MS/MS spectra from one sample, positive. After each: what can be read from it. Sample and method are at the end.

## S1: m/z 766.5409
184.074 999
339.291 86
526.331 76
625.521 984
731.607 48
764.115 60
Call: Ion formula C43H77NO8P+; adduct and structure open. (p = 1.00). RT = 6.6 min.
Peak formulas, by exact mass: 184.074 C5H15NO4P+ | 339.291 C21H39O3+ | 526.331 C28H49NO6P+ | 625.521 C41H69O4+

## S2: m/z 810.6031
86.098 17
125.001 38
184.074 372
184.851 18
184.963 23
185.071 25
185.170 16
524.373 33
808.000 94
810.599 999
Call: Lipid: PC 38:4 (C46H84NO8P, [M+H]+). Only the total of carbons and double bonds is known. RT = 6.9 min.
Peak formulas, by exact mass: 125.001 C2H6O4P+ | 184.074 C5H15NO4P+ | 524.373 C26H55NO7P+ | 810.599 C46H85NO8P+ precursor

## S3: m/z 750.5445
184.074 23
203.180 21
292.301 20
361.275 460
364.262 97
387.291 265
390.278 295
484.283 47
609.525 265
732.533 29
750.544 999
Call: C43H77NO7P+; most likely C43H76NO7P as [M+H]+. No structure assigned. (p = 0.99). RT = 6.9 min.
Peak formulas, by exact mass: 184.074 C5H15NO4P+ | 203.180 C15H23+ | 292.301 C20H38N+ | 361.275 C23H37O3+ | 387.291 C25H39O3+ | 484.283 C25H43NO6P+ | 609.525 C41H69O3+ | 732.533 C43H75NO6P+ loss of H2O | 750.544 C43H77NO7P+ precursor

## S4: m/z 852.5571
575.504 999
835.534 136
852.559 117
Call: C43H83NO13P+; most likely C43H79O13P as [M+NH4]+. No structure assigned. (p = 0.97). RT = 5.3 min.
Peak formulas, by exact mass: 575.504 C37H67O4+ | 835.534 C43H80O13P+ loss of NH3 | 852.559 C43H83NO13P+ precursor

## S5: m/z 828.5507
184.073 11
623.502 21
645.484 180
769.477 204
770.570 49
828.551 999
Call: C46H80NNaO8P+; most likely C46H80NO8P as [M+Na]+. No structure assigned. (p = 0.92). RT = 6.2 min.
Peak formulas, by exact mass: 769.477 C43H71NaO8P+ loss of C3H9N | 828.551 C46H80NNaO8P+ precursor

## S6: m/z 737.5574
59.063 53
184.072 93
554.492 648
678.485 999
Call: C40H79N2NaO6P+; most likely C40H79N2O6P as [M+Na]+. No structure assigned. (p = 0.99). RT = 5.8 min.
Peak formulas, by exact mass: 678.485 C37H70NNaO6P+ loss of C3H9N

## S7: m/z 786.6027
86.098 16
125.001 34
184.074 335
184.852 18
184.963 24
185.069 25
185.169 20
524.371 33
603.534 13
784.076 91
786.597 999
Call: Fragments are those of a phosphatidylcholine. Mass fits PC 36:2, C44H84NO8P, as [M+H]+. Only the total of carbons and double bonds is known. RT = 6.9 min.
Peak formulas, by exact mass: 125.001 C2H6O4P+ | 184.074 C5H15NO4P+ | 524.371 C26H55NO7P+ | 603.534 C39H71O4+ | 786.597 C44H85NO8P+ precursor

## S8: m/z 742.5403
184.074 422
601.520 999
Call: Ion formula C41H77NO8P+; adduct and structure open. Class: Glycerophospholipids. (p = 0.98). RT = 6.6 min.
Peak formulas, by exact mass: 184.074 C5H15NO4P+ | 601.520 C39H69O4+

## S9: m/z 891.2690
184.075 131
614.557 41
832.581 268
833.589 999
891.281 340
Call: Not annotated. RT = 6.3 min

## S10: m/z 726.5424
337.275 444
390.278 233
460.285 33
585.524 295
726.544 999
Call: [M+H]+ of PE O-36:4, C41H76NO7P. (p = 0.99). RT = 6.9 min.
Peak formulas, by exact mass: 337.275 C21H37O3+ | 460.285 C23H43NO6P+ | 585.524 C39H69O3+ | 726.544 C41H77NO7P+ precursor

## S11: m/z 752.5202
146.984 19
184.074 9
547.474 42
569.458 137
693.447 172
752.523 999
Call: C40H76NNaO8P+; most likely C40H76NO8P as [M+Na]+. No structure assigned. Class: Glycerophospholipids. (p = 0.98). RT = 5.7 min.
Peak formulas, by exact mass: 146.984 C4H4O4P+ | 693.447 C37H67NaO8P+ loss of C3H9N | 752.523 C40H76NNaO8P+ precursor

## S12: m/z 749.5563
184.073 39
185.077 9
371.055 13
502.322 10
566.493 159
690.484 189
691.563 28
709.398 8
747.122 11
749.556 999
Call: C41H79N2NaO6P+; most likely C41H79N2O6P as [M+Na]+. No structure assigned. Class: Sphingolipids. (p = 0.98). RT = 5.7 min.
Peak formulas, by exact mass: 690.484 C38H70NNaO6P+ loss of C3H9N | 749.556 C41H79N2NaO6P+ precursor

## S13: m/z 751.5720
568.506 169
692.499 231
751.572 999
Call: [M+Na]+ of SM 36:2;O2, C41H81N2O6P. (p = 0.97). RT = 6.2 min.
Peak formulas, by exact mass: 692.499 C38H72NNaO6P+ loss of C3H9N | 751.572 C41H81N2NaO6P+ precursor

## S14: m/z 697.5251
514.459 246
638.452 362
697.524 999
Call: [M+Na]+ of SM 32:1;O2, C37H75N2O6P. (p = 0.97). RT = 5.2 min.
Peak formulas, by exact mass: 514.459 C32H61NNaO2+ | 638.452 C34H66NNaO6P+ loss of C3H9N | 697.524 C37H75N2NaO6P+ precursor

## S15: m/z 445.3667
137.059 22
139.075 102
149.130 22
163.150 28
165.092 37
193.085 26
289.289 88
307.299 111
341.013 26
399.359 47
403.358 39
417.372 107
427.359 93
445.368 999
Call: Ion formula C29H49O3+; adduct and structure open. (p = 0.98). RT = 6.1 min.
Peak formulas, by exact mass: 137.059 C8H9O2+ | 139.075 C8H11O2+ | 165.092 C10H13O2+ | 193.085 C11H13O3+ | 289.289 C21H37+ | 307.299 C21H39O+ | 403.358 C27H47O2+ loss of C2H2O | 417.372 C28H49O2+ loss of CO | 427.359 C29H47O2+ loss of H2O | 445.368 C29H49O3+ precursor

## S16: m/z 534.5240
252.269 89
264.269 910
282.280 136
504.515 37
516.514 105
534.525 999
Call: Ion formula C35H68NO2+; adduct and structure open. (p = 1.00). RT = 7.2 min.
Peak formulas, by exact mass: 252.269 C17H34N+ | 264.269 C18H34N+ | 282.280 C18H36NO+ | 504.515 C34H66NO+ loss of CH2O | 516.514 C35H66NO+ loss of H2O | 534.525 C35H68NO2+ precursor

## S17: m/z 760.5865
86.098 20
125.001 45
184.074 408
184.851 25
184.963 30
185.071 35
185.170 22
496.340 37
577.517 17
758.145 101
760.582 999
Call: Level 3: PC 34:1 | C42H82NO8P | [M+H]+. RT = 6.7 min.
Peak formulas, by exact mass: 125.001 C2H6O4P+ | 184.074 C5H15NO4P+ | 496.340 C24H51NO7P+ | 577.517 C37H69O4+ | 760.582 C42H83NO8P+ precursor

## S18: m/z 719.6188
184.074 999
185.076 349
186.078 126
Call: Unknown. RT = 6.3 min

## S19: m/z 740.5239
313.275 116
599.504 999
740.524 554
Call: Ion formula C41H75NO8P+; adduct and structure open. (p = 1.00). RT = 6.5 min.
Peak formulas, by exact mass: 313.275 C19H37O3+ | 599.504 C39H67O4+ | 740.524 C41H75NO8P+ precursor

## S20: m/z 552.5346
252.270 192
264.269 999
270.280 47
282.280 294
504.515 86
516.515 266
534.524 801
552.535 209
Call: ceramide; Cer 18:1;O2/17:0; C35H69NO3; [M+H]+. Double-bond positions are not determined. RT = 7.2 min.
Peak formulas, by exact mass: 252.270 C17H34N+ | 264.269 C18H34N+ | 270.280 C17H36NO+ | 282.280 C18H36NO+ | 504.515 C34H66NO+ loss of CH4O2 | 516.515 C35H66NO+ loss of 2 H2O | 534.524 C35H68NO2+ loss of H2O | 552.535 C35H70NO3+ precursor

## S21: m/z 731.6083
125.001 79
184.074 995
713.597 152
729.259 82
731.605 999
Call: Fragments are those of a sphingomyelin. Mass fits SM 36:1;O2, C41H83N2O6P, as [M+H]+. Sum composition; the individual chains are not resolved. RT = 6.6 min.
Peak formulas, by exact mass: 125.001 C2H6O4P+ | 184.074 C5H15NO4P+ | 713.597 C41H82N2O5P+ loss of H2O | 731.605 C41H84N2O6P+ precursor

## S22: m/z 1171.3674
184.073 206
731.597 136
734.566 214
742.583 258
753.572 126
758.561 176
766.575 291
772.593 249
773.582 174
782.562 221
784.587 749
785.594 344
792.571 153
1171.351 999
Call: Not annotated. RT = 6.7 min

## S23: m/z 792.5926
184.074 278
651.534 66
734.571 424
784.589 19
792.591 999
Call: Level 3: PC O-38:6 | C46H82NO7P | [M+H]+. RT = 6.7 min.
Peak formulas, by exact mass: 184.074 C5H15NO4P+ | 792.591 C46H83NO7P+ precursor

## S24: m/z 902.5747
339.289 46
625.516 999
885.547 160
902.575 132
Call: C47H85NO13P+; most likely C47H81O13P as [M+NH4]+. No structure assigned. Class: Glycerophospholipids. (p = 1.00). RT = 5.5 min.
Peak formulas, by exact mass: 339.289 C21H39O3+ | 885.547 C47H82O13P+ loss of NH3 | 902.575 C47H85NO13P+ precursor

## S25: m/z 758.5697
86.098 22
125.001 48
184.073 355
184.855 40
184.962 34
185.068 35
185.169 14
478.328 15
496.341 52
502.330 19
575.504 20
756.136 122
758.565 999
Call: Lipid: PC 34:2 (C42H80NO8P, [M+H]+). RT = 6.3 min.
Peak formulas, by exact mass: 125.001 C2H6O4P+ | 184.073 C5H15NO4P+ | 478.328 C24H49NO6P+ | 496.341 C24H51NO7P+ | 502.330 C26H49NO6P+ | 575.504 C37H67O4+ | 758.565 C42H81NO8P+ precursor

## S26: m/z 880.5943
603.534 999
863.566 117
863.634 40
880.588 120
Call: PI 36:2, C45H83O13P, [M+NH4]+; phosphatidylinositol by its class-specific fragments. RT = 5.9 min.
Peak formulas, by exact mass: 603.534 C39H71O4+ | 863.566 C45H84O13P+ loss of NH3 | 880.588 C45H87NO13P+ precursor

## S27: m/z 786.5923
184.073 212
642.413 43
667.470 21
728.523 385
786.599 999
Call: Not annotated. RT = 5.4 min

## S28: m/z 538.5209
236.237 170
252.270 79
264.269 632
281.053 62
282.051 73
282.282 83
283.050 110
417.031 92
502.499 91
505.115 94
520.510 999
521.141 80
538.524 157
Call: [M+H]+ of Cer 18:1;O2/16:0, C34H67NO3 (rule-based lipid annotation). RT = 6.9 min.
Peak formulas, by exact mass: 236.237 C16H30N+ | 252.270 C17H34N+ | 264.269 C18H34N+ | 502.499 C34H64NO+ loss of 2 H2O | 520.510 C34H66NO2+ loss of H2O | 538.524 C34H68NO3+ precursor

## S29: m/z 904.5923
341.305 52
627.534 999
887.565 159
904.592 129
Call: C47H87NO13P+; most likely C47H83O13P as [M+NH4]+. No structure assigned. (p = 0.99). RT = 5.9 min.
Peak formulas, by exact mass: 341.305 C21H41O3+ | 627.534 C41H71O4+ | 887.565 C47H84O13P+ loss of NH3 | 904.592 C47H87NO13P+ precursor

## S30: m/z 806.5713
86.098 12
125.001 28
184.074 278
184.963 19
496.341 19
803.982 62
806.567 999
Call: Level 3: PC 38:6 | C46H80NO8P | [M+H]+. Only the total of carbons and double bonds is known. RT = 6.2 min.
Peak formulas, by exact mass: 125.001 C2H6O4P+ | 184.074 C5H15NO4P+ | 806.567 C46H81NO8P+ precursor

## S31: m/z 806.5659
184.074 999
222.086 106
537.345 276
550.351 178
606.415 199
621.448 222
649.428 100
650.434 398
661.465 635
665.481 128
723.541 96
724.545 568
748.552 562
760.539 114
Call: Lipid: PC 38:6 (C46H80NO8P, [M+H]+). RT = 5.4 min.
Peak formulas, by exact mass: 184.074 C5H15NO4P+ | 550.351 C27H53NO8P+ | 606.415 C31H61NO8P+ | 621.448 C33H66O8P+ | 649.428 C37H62O7P+ | 650.434 C37H63O7P+• | 665.481 C38H68NO6P+• | 724.545 C45H75NO4P+ loss of CH6O4 | 760.539 C45H77O7P+•

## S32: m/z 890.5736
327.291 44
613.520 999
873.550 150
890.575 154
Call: Lipid: PI 37:4 (C46H81O13P, [M+NH4]+). RT = 5.7 min.
Peak formulas, by exact mass: 327.291 C20H39O3+ | 613.520 C40H69O4+ | 873.550 C46H82O13P+ loss of NH3 | 890.575 C46H85NO13P+ precursor

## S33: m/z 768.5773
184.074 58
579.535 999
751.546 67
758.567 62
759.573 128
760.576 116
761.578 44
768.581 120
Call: Lipid: PG 34:0 (C40H79O10P, [M+NH4]+). RT = 6.4 min.
Peak formulas, by exact mass: 579.535 C37H71O4+ | 751.546 C40H80O10P+ loss of NH3 | 768.581 C40H83NO10P+ precursor

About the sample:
Sample origin: Homo sapiens
Method: positive mode QTOF
Clinical group: bipolar disorder (type I)
Material: fasted plasma
Dataset: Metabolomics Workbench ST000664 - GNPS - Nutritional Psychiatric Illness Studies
